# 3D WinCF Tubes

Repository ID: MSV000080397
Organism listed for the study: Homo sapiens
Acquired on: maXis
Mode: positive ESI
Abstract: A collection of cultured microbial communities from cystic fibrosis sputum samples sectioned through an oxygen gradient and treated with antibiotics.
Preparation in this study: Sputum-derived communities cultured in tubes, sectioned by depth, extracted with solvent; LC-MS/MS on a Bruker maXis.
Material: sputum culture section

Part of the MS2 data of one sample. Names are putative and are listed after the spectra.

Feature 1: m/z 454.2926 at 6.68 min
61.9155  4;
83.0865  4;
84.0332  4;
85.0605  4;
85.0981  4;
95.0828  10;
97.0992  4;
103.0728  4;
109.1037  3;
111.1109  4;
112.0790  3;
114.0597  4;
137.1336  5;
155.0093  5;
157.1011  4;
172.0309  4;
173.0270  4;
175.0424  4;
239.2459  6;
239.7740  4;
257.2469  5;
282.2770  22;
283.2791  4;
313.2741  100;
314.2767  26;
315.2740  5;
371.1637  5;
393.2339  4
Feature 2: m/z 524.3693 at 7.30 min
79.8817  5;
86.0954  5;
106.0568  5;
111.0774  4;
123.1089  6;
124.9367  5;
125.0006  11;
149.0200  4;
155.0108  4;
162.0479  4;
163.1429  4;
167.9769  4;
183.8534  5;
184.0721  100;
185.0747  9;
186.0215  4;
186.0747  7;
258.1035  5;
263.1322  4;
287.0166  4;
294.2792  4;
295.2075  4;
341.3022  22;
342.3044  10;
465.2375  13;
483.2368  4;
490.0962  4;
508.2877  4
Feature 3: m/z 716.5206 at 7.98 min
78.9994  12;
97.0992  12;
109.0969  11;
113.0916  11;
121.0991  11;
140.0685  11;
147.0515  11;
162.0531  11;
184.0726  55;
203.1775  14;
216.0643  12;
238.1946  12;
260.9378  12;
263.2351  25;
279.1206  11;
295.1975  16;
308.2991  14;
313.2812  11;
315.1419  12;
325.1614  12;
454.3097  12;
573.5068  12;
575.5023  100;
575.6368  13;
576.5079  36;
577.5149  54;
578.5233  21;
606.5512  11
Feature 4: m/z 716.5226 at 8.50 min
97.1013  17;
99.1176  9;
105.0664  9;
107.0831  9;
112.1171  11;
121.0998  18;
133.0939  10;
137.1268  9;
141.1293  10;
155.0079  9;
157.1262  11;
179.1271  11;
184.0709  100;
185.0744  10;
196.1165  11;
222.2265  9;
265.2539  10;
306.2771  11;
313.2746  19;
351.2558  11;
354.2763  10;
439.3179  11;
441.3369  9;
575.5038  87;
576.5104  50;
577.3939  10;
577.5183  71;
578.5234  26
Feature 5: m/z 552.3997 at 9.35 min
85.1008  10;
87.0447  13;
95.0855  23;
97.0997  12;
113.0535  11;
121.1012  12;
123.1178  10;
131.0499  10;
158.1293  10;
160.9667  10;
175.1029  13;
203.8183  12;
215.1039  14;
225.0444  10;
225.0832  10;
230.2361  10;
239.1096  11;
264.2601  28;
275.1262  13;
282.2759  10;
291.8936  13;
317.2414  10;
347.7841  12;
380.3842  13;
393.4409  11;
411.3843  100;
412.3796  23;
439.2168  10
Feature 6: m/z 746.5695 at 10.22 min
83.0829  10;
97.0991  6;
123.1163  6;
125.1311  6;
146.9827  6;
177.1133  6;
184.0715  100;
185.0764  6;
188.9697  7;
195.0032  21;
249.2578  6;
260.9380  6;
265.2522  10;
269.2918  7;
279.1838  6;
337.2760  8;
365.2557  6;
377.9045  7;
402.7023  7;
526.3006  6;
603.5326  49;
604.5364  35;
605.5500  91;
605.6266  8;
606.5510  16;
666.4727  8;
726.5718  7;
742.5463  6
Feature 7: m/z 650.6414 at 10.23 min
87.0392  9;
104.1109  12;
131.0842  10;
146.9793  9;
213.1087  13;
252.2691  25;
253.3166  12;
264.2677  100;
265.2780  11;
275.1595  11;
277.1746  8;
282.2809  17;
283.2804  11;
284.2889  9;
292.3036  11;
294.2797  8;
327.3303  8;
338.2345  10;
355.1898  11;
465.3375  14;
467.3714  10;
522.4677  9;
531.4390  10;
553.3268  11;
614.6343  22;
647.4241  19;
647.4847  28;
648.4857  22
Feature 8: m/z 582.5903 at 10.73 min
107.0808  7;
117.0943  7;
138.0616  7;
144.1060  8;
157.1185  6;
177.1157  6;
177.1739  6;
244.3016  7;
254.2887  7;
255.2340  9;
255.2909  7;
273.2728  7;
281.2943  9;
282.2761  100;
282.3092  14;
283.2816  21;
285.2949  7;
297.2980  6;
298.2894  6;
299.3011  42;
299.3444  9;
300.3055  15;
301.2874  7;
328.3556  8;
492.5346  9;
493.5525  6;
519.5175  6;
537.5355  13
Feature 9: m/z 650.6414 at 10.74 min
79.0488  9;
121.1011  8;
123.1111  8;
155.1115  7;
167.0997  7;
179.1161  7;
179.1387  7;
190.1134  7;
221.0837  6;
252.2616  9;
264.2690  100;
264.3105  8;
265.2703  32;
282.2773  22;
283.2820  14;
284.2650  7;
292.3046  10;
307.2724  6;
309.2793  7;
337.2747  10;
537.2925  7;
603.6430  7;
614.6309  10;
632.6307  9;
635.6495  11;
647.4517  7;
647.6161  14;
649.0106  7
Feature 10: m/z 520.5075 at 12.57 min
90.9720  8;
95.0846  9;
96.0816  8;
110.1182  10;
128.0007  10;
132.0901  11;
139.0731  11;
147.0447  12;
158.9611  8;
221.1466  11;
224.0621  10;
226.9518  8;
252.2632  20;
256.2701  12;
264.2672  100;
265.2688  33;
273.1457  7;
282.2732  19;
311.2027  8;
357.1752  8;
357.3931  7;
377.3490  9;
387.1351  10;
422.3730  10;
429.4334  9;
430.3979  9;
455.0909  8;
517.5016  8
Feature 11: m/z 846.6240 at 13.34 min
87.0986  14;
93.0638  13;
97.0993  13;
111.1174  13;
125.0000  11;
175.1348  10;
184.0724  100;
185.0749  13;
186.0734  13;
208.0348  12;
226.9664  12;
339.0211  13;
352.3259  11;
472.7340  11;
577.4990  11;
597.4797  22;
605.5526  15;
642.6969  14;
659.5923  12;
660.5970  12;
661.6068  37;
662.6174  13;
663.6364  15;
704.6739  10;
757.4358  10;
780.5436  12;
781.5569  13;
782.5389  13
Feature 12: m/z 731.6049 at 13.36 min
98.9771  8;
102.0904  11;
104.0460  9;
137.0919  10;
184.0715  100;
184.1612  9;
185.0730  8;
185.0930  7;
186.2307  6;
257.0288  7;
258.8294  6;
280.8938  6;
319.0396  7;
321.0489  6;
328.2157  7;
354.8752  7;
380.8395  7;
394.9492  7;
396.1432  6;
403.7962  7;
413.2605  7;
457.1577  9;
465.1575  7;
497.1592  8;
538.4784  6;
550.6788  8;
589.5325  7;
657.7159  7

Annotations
1 (454.2926): LPE 16:0, C21H44NO7P, [M+H]+; lysophosphatidylethanolamine by its class-specific fragments.
Peak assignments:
  83.0865: C6H11+
  155.0093: C3H8O5P+
  257.2469: C16H33O2+ loss of C5H12NO5P
  282.2770: C18H36NO+ loss of C3H9O6P
  313.2741: C19H37O3+ loss of C2H8NO4P
2 (524.3693): The ion is C26H55NO7P+. Likely class: Glycerophospholipids.
Peak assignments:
  86.0954: C5H12N+
  125.0006: C2H6O4P+
  155.0108: C3H8O5P+
  186.0747: C8H12NO4+
  341.3022: C21H41O3+ loss of C5H14NO4P
3 (716.5206): The ion is C39H75NO8P+. Likely class: Glycerophospholipids.
Peak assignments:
  162.0531: C9H8NO2+
  203.1775: C15H23+
  263.2351: C18H31O+
  279.1206: C15H19O5+
  454.3097: C25H45NO4P+
  575.5023: C37H67O4+ loss of C2H8NO4P
  577.5149: C37H69O4+ loss of C2H6NO4P
4 (716.5226): The ion is C39H75NO8P+.
Peak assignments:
  97.1013: C7H13+
  99.1176: C7H15+
  121.0998: C9H13+
  179.1271: C8H19O4+
  196.1165: C7H18NO5+
  265.2539: C18H33O+
  306.2771: C20H36NO+
  313.2746: C19H37O3+
  439.3179: C22H48O6P+
  575.5038: C37H67O4+ loss of C2H8NO4P
  576.5104: C33H71NO4P+ loss of C6H4O4
  577.5183: C37H69O4+ loss of C2H6NO4P
5 (552.3997): Lipid: LPE 23:0 (C28H58NO7P, [M+H]+).
Peak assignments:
  85.1008: C6H13+
  87.0447: C4H7O2+
  95.0855: C7H11+
  97.0997: C7H13+
  121.1012: C9H13+
  123.1178: C9H15+
  131.0499: C9H7O+
  215.1039: C7H20O5P+
  282.2759: C18H36NO+
  380.3842: C25H50NO+ loss of C3H9O6P
  411.3843: C26H51O3+ loss of C2H8NO4P
  412.3796: C25H50NO3+ loss of C3H9O4P
6 (746.5695): The ion is C41H81NO8P+. Likely class: Glycerophospholipids.
Peak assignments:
  123.1163: C9H15+
  125.1311: C9H17+
  146.9827: C4H4O4P+
  195.0032: C5H8O6P+
  249.2578: C18H33+
  265.2522: C18H33O+
  603.5326: C39H71O4+ loss of C2H10NO4P
  604.5364: C35H75NO4P+ loss of C6H6O4
  605.5500: C39H73O4+ loss of C2H8NO4P
7 (650.6414): Lipid: Cer 18:1;O2/24:0 (C42H83NO3, [M+H]+).
Peak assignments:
  131.0842: C10H11+
  252.2691: C17H34N+
  264.2677: C18H34N+
  294.2797: C19H36NO+
8 (582.5903): The ion is C36H76N3O2+. This ion alone may not settle the call.
Peak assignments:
  107.0808: C3H11N2O2+
  281.2943: C18H37N2+
  282.2761: C18H36NO+
  301.2874: C22H37+
  328.3556: C21H46NO+
  537.5355: C34H69N2O2+ loss of C2H7N
9 (650.6414): Cer 18:1;O2/24:0, C42H83NO3, [M+H]+; ceramide by its class-specific fragments. Double-bond positions are not determined.
Peak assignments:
  121.1011: C9H13+
  264.2690: C18H34N+
  282.2773: C18H36NO+
  309.2793: C20H37O2+
  632.6307: C42H82NO2+ loss of H2O
10 (520.5075): Level 3: Cer 18:1;O2/16:0 | C34H67NO3 | [M+H-H2O]+.
Peak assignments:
  95.0846: C7H11+
  96.0816: C6H10N+
  264.2672: C18H34N+
11 (846.6240): [M+H]+ of PS 40:1, C46H88NO10P (rule-based lipid annotation).
Peak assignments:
  111.1174: C8H15+
  208.0348: C6H11NO5P+
  577.4990: C33H69O7+
  597.4797: C32H70O7P+
  605.5526: C39H73O4+
  662.6174: C39H85NO4P+ loss of C7H4O6
12 (731.6049): Level 3: SM 36:1;O2 | C41H83N2O6P | [M+H]+.
Peak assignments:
  102.0904: C5H12NO+
  137.0919: C4H13N2O3+
  589.5325: C35H74O4P+ loss of C6H10N2O2
